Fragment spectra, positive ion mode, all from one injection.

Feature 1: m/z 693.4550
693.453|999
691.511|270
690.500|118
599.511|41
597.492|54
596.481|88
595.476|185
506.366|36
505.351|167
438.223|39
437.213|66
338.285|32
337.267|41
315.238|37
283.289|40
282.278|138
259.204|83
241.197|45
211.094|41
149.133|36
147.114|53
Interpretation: No annotation. Observed at 9.5 min.

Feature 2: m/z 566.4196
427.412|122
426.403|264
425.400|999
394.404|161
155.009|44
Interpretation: Lipid: LPE 24:0 (C29H60NO7P, [M+H]+). Observed at 9.6 min.
Annotated peaks: 394.404 C26H52NO+ | 425.400 C27H53O3+

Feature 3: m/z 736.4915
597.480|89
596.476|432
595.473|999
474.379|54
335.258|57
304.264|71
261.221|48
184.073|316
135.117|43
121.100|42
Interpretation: The ion is C41H71NO8P+. Estimated probability 1.00. Observed at 9.7 min.
Annotated peaks: 121.100 C9H13+ | 135.117 C10H15+ | 184.073 C5H15NO4P+ | 261.221 C18H29O+ | 304.264 C20H34NO+ | 335.258 C21H35O3+ | 595.473 C39H63O4+

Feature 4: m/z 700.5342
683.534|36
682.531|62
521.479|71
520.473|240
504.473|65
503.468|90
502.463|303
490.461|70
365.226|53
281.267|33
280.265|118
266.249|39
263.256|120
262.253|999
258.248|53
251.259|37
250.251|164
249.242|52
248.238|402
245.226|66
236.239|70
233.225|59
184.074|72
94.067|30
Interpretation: Lipid HexCer 33:2;O3 (C39H73NO9, [M+H]+); chains and positions are not fixed. Estimated probability 0.95. Observed at 9.7 min.
Annotated peaks: 245.226 C18H29+ | 248.238 C17H30N+ | 262.253 C18H32N+ | 365.226 C28H29+ | 490.461 C32H60NO2+ | 502.463 C33H60NO2+ | 520.473 C33H62NO3+

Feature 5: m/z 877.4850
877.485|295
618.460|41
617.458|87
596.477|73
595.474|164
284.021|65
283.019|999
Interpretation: Likely formula C45H75O13P ([M+Na]+, ion C45H75NaO13P+). Likely class: Glycerophospholipids. Estimated probability 0.98. Observed at 9.8 min.
Annotated peaks: 283.019 C6H13NaO9P+ | 595.474 C39H63O4+ | 877.485 precursor

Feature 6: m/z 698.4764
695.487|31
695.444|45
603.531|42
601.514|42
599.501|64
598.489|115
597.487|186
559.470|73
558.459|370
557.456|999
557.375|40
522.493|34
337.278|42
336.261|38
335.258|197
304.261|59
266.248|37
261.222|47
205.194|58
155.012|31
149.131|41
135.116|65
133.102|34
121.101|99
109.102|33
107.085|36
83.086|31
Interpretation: Fragments are those of a phosphatidylethanolamine. Mass fits PE 33:4, C38H68NO8P, as [M+H]+. Observed at 9.9 min.
Annotated peaks: 121.101 C9H13+ | 135.116 C10H15+ | 261.222 C18H29O+ | 335.258 C21H35O3+ | 557.456 C36H61O4+

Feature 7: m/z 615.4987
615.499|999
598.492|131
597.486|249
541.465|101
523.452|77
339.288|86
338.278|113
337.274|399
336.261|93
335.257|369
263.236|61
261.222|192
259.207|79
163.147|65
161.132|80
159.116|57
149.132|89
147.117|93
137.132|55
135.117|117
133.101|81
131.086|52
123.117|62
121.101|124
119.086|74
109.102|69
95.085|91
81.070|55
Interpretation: Tentative composition C39H67O5+. Observed at 9.9 min.
Annotated peaks: 81.070 C6H9+ | 95.085 C7H11+ | 109.102 C8H13+ | 119.086 C9H11+ | 121.101 C9H13+ | 123.117 C9H15+ | 131.086 C10H11+ | 133.101 C10H13+ | 135.117 C10H15+ | 137.132 C10H17+ | 147.117 C11H15+ | 149.132 C11H17+ | 159.116 C12H15+ | 161.132 C12H17+ | 163.147 C12H19+ | 261.222 C18H29O+ | 263.236 C18H31O+ | 335.257 C21H35O3+ | 337.274 C21H37O3+ | 523.452 C36H59O2+ (loss of C3H8O3) | 597.486 C39H65O4+ (loss of H2O) | 615.499 precursor

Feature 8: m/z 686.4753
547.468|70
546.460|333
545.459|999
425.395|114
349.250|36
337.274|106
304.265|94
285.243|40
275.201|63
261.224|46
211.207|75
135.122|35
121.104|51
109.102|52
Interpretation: PE 32:3, C37H68NO8P, [M+H]+; phosphatidylethanolamine by its class-specific fragments. Only the total of carbons and double bonds is known. Observed at 9.9 min.
Annotated peaks: 275.201 C18H27O2+ | 337.274 C21H37O3+

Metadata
Source given for the study: food metagenome
Mass spectrometer: maXis
Preparation in this study: Standard ethanol extraction; C18 reversed-phase UHPLC; Bruker maXis Impact QTOF, positive polarity LC-MS/MS.
Sample: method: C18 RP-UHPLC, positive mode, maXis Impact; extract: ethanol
Title: GFOP - Food - Plate20 fruit/veg
